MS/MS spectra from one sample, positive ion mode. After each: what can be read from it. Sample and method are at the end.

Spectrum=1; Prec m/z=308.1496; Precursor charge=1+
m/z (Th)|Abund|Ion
290.1388|100|C16H20NO4+ (H2O lost)
308.1493|78|C16H22NO5+ precursor
230.1176|32|C14H16NO2+ (C2H6O3 lost)
276.1228|14|C15H18NO4+ (CH4O lost)
262.1442|11|C15H20NO3+ (CH2O2 lost)
258.1123|7|C15H16NO3+ (CH6O2 lost)
202.1221|5|C13H16NO+
135.0998|4|
134.0965|4|C9H12N+
216.1019|4|C13H14NO2+ (C3H8O3 lost)
244.0959|4|C14H14NO3+ (C2H8O2 lost)
END
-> C16H22NO5+; most likely C16H21NO5 as [M+H]+. No structure assigned. Estimated probability 0.98. It comes off at 4.4 min.

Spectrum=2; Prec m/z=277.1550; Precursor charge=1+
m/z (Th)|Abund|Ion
277.1553|100|C15H21N2O3+ precursor
232.1334|63|C14H18NO2+ (CH3NO lost)
218.0814|55|C12H12NO3+ (C3H9N lost)
130.0864|45|C6H12NO2+
120.0808|19|C8H10N+
158.0602|17|C10H8NO+
190.1227|12|C12H16NO+ (C3H5NO2 lost)
204.1387|12|C13H18NO+ (C2H3NO2 lost)
245.1290|10|C14H17N2O2+ (CH4O lost)
189.1273|7|C13H17O+ (C2H4N2O2 lost)
259.1444|7|C15H19N2O2+ (H2O lost)
147.1170|6|C11H15+
161.1327|6|C12H17+
176.0707|6|C10H10NO2+
259.1042|5|
119.0855|5|C9H11+
171.1169|5|C13H15+
260.1284|5|C15H18NO3+ (NH3 lost)
END
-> Ion formula probably C15H21N2O3+. Estimated probability 0.84. It comes off at 4.4 min.

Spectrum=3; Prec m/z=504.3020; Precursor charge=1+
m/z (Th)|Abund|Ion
99.0441|100|C5H7O2+
89.0598|16|C4H9O2+
117.0547|14|C5H9O3+
133.0859|9|C6H13O3+
161.0811|7|C7H13O4+
END
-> C21H46NO12+; most likely C21H42O12 as [M+NH4]+. No structure assigned. Class: Carboxylic acids and derivatives. Estimated probability 0.94. It comes off at 4.4 min.
Possible structures for C21H42O12 [M+NH4]+ (probability): 26% O=C(O)CCOCCOCCOCCOCCOCCOCCOCCOCCOCCO | 7% O=C(CCOCCOCCOCCOCCOCCOCCOCCOCCO)OCCO (in silico) | 67% something else

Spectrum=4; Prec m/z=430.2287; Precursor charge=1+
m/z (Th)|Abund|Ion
117.0547|100|C5H9O3+
103.0391|55|C4H7O3+
127.0754|25|C7H11O2+
89.0598|21|C4H9O2+
133.0860|17|C6H13O3+
87.0443|11|C4H7O2+
395.1303|11|
161.0811|10|C7H13O4+
103.0754|9|C5H11O2+
349.1284|8|
377.1230|8|
430.2261|7|C17H36NO11+ precursor
157.0861|6|C8H13O3+
395.2284|6|
377.1612|6|
331.1174|5|
147.0653|5|C6H11O4+
303.1233|5|
END
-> C17H36NO11+; most likely C17H32O11 as [M+NH4]+. No structure assigned. Class: Carboxylic acids and derivatives. Estimated probability 0.98. It comes off at 4.5 min.
Possible structures for C17H32O11 [M+NH4]+ (probability): 44% COC(=O)COCCOCCOCCOCCOCCOCCOCC(=O)O | 56% something else

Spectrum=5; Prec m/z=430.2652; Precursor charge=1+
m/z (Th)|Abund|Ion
127.0754|100|C7H11O2+
89.0598|36|C4H9O2+
133.0859|30|C6H13O3+
157.0861|30|C8H13O3+
395.2269|30|C18H35O9+ (H2O + NH3 lost)
201.1119|15|C10H17O4+
117.0547|10|C5H9O3+
87.0441|9|C4H7O2+
263.1492|9|
113.0597|9|C6H9O2+
129.0910|7|C7H13O2+
395.1302|7|
177.1123|7|C8H17O4+
349.1284|7|
377.1222|6|
103.0390|6|C4H7O3+
85.0649|6|C5H9O+
175.0969|5|C8H15O4+
END
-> C18H40NO10+; most likely C18H36O10 as [M+NH4]+. No structure assigned. Estimated probability 0.97. It comes off at 4.5 min.

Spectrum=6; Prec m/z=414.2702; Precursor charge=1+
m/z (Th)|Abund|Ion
115.0755|100|C6H11O2+
89.0598|34|C4H9O2+
133.0860|27|C6H13O3+
103.0391|26|C4H7O3+
159.1018|8|C8H15O3+
177.1123|7|C8H17O4+
87.0442|7|C4H7O2+
379.1383|6|
99.0441|6|C5H7O2+
333.1330|5|
361.1276|5|
101.0599|4|C5H9O2+
127.0754|4|
321.1909|4|
397.1493|3|
END
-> C18H40NO9+; most likely C18H36O9 as [M+NH4]+. No structure assigned. Estimated probability 0.94. It comes off at 4.6 min.
Possible structures for C18H36O9 [M+NH4]+ (probability): 23% C=COCCOCCOCCOCCOCCOCCOCCOCCO | 77% something else

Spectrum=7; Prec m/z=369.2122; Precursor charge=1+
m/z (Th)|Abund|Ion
89.0598|100|C4H9O2+
103.0390|71|C4H7O3+
99.0805|64|C6H11O+
133.0860|63|C6H13O3+
287.1278|42|
333.1335|37|
351.1452|36|
305.1385|36|
259.1326|28|
83.0493|27|C5H7O+
81.0701|26|C6H9+
245.1170|23|
315.1231|23|
203.1064|22|
217.1220|21|
171.1165|20|C13H15+
227.1072|20|
185.1149|20|
END
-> C16H33O9+; most likely C16H32O9 as [M+H]+. No structure assigned. Estimated probability 0.92. It comes off at 4.6 min.

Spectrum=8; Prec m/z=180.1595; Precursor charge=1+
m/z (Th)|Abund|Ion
131.1067|100|C7H15O2+ (CH7NO lost)
163.1329|52|C8H19O3+ (NH3 lost)
117.0910|13|C6H13O2+ (C2H9NO lost)
89.0596|3|
END
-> C8H22NO3+; most likely C8H18O3 as [M+NH4]+. No structure assigned. Estimated probability 0.92. It comes off at 4.6 min.

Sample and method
Source given for the study: environmental samples
MS platform: Q Exactive
Preparation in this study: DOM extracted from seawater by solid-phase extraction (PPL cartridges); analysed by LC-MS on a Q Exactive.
Sample metadata: method: Q Exactive LC-MS; extract: solid-phase extraction (PPL); material: coral reef seawater dissolved organic matter; setting: coral reef
Data set: DOM - Curacao Coral Reef
